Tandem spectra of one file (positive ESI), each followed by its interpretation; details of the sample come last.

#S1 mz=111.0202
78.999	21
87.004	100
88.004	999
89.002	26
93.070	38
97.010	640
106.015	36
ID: No annotation. Elutes at 799 s.

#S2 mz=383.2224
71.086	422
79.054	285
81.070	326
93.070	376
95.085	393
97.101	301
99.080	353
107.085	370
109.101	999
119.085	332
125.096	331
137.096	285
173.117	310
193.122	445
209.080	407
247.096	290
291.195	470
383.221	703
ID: Fragment formulas: 291.195 C18H27O3+, 209.080 C11H13O4+, 193.122 C12H17O2+, 109.101 C8H13+, 95.085 C7H11+, 71.086 C5H11+. Precursor ion composition C24H31O4+; no structure assigned. Elutes at 801 s.

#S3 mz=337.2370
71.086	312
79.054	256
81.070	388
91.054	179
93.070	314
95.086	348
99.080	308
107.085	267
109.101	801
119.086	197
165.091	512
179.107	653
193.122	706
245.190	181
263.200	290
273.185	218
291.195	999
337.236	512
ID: Ion formula C20H33O4+; adduct and structure open. Estimated probability 1.00. Elutes at 802 s.

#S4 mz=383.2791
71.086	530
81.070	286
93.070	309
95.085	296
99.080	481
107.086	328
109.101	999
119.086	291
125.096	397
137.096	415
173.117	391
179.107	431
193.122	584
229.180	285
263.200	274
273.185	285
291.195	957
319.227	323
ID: Fragments: 193.122 C12H17O2+, 179.107 C11H15O2+, 137.096 C9H13O+, 109.101 C8H13+, 99.080 C6H11O+, 71.086 C5H11+. Ion formula C22H39O5+; adduct and structure open. Estimated probability 0.99. Elutes at 803 s.

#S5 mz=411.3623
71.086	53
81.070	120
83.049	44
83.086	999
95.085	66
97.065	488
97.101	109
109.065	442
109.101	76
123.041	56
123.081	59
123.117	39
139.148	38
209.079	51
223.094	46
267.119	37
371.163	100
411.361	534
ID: Fragments: 109.065 C7H9O+, 97.065 C6H9O+, 83.086 C6H11+. C29H47O+; most likely C29H46O as [M+H]+. No structure assigned. Estimated probability 0.97. Elutes at 808 s.
Possible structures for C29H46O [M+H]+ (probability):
  Stigmasta-4,22-dien-3-one, CCC(C=CC(C)C1CCC2C3CCC4=CC(=O)CCC4(C)C3CCC12C)C(C)C: 49%
  C=C(C)C(C)(C)CCC(C)C1CCC2C3CCC4=CC(=O)CCC4(C)C3CCC12C: 4%
  CCC(=CCC(C)C)C(C)C1CCC2C3CCC4=CC(=O)CCC4(C)C3CCC12C: 4%
  something else: 43%

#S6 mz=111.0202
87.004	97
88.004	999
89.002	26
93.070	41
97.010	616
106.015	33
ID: Not annotated. Elutes at 811 s.

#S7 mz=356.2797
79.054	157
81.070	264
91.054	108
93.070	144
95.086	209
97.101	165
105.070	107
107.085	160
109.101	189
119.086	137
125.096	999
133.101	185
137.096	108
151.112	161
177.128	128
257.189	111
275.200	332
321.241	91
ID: Main product ions: 275.200 C18H27O2+, 125.096 C8H13O+. Ion formula C20H38NO4+; adduct and structure open. Likely class: Fatty Acyls. Estimated probability 0.98. Elutes at 811 s.

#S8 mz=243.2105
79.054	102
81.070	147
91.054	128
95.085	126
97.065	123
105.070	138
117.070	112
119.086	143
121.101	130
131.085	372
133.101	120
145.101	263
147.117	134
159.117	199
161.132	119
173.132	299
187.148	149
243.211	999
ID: Main product ions: 187.148 C14H19+, 173.132 C13H17+, 159.117 C12H15+, 145.101 C11H13+, 131.085 C10H11+, 81.070 C6H9+. Ion formula C18H27+; adduct and structure open. Estimated probability 1.00. Elutes at 815 s.
Possible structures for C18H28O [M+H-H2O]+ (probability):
  CCC=CCC=CCC=CC=CC(O)CC=CCC (in silico): 4%
  CCC=CCC=CC=CC(O)CC=CCC=CCC (in silico): 3%
  CCC=CCC=CCC=CCC=CC=CC(O)CC (in silico): 3%
  something else: 90%

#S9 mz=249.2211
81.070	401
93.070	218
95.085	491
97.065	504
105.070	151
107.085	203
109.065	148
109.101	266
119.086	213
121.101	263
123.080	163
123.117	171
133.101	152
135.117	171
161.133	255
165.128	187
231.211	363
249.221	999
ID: Fragment formulas: 231.211 C17H27+, 97.065 C6H9O+, 95.085 C7H11+, 81.070 C6H9+. Ion formula C17H29O+; adduct and structure open. Estimated probability 0.99. Elutes at 819 s.

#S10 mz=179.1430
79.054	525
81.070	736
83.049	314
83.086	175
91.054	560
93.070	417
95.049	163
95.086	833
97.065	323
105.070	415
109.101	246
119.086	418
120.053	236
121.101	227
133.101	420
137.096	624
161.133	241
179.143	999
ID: Fragments: 95.086 C7H11+, 81.070 C6H9+. Ion formula C12H19O+; adduct and structure open. Estimated probability 1.00. Elutes at 824 s.

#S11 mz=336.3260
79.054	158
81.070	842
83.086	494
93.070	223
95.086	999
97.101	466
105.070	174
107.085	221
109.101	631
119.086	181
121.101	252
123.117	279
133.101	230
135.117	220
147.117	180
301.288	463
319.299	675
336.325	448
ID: Main product ions: 319.299 C22H39O+, 95.086 C7H11+, 81.070 C6H9+. C22H42NO+; most likely C22H41NO as [M+H]+. No structure assigned. Estimated probability 0.95. Elutes at 825 s.

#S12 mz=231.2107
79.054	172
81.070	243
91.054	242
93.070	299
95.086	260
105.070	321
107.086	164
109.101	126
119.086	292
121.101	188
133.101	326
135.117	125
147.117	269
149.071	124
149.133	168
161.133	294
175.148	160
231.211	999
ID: Peaks explained: 161.133 C12H17+, 147.117 C11H15+, 133.101 C10H13+, 119.086 C9H11+, 105.070 C8H9+, 93.070 C7H9+. Ion formula C17H27+; adduct and structure open. Estimated probability 1.00. Elutes at 827 s.

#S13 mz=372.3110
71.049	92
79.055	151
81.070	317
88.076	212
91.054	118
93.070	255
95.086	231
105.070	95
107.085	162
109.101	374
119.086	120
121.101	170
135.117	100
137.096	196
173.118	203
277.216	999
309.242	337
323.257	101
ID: Fragments: 277.216 C18H29O2+, 109.101 C8H13+. Tentative composition C21H42NO4+. Estimated probability 0.86. Elutes at 829 s.

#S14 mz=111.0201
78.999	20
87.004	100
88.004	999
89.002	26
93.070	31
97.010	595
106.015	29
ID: Not annotated. Elutes at 831 s.

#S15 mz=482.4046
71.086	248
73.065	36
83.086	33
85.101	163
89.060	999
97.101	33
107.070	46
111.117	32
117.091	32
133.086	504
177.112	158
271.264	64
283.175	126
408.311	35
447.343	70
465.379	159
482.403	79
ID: Assigned ions: 465.379 C25H53O7+, 283.175 C12H27O7+, 85.101 C6H13+, 71.086 C5H11+. C25H56NO7+; most likely C25H52O7 as [M+NH4]+. No structure assigned. Estimated probability 0.97. Elutes at 831 s.
Possible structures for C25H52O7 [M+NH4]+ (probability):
  CCCCCCCCCCCCCOCCOCCOCCOCCOCCOCCO: 30%
  CC(C)CCCCCCCCCCOCCOCCOCCOCCOCCOCCO: 11%
  something else: 59%

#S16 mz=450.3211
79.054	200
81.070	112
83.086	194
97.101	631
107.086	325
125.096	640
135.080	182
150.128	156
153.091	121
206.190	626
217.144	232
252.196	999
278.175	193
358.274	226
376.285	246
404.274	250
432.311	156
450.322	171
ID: Fragment formulas: 252.196 C15H26NO2+, 206.190 C14H24N+, 125.096 C8H13O+, 97.101 C7H13+. Ion formula C26H44NO5+; adduct and structure open. Estimated probability 1.00. Elutes at 834 s.

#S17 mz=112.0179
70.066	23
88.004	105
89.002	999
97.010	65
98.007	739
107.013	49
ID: Not annotated. Elutes at 836 s.

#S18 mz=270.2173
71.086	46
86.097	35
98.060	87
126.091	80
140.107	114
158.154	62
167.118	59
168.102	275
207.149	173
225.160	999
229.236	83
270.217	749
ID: Main product ions: 225.160 C12H21N2O2+, 207.149 C12H19N2O+, 168.102 C9H14NO2+, 140.107 C8H14NO+, 126.091 C7H12NO+, 98.060 C5H8NO+. C14H28N3O2+; most likely C14H27N3O2 as [M+H]+. No structure assigned. Estimated probability 0.90. Elutes at 845 s.

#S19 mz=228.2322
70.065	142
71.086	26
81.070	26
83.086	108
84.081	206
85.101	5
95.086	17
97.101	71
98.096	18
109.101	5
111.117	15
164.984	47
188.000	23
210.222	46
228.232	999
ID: C14H30NO+; most likely C14H29NO as [M+H]+. No structure assigned. Estimated probability 0.97. Elutes at 846 s.
Possible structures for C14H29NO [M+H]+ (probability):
  N-tetradecylidenehydroxylamine, CCCCCCCCCCCCCC=NO: 15%
  something else: 85%

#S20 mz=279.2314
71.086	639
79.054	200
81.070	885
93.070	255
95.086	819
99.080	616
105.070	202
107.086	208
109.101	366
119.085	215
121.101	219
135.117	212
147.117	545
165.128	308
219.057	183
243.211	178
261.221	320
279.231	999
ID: Assigned ions: 95.086 C7H11+, 81.070 C6H9+, 71.086 C5H11+. Ion formula C18H31O2+; adduct and structure open. Estimated probability 1.00. Elutes at 847 s.

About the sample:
Organism or sample type: Solanum lycopersicum
Mass spectrometer: Q Exactive
Material: Roots
Method: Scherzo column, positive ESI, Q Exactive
Extract: methanol-water (1:1)
Project: Tomato Endophyte Positive Mode
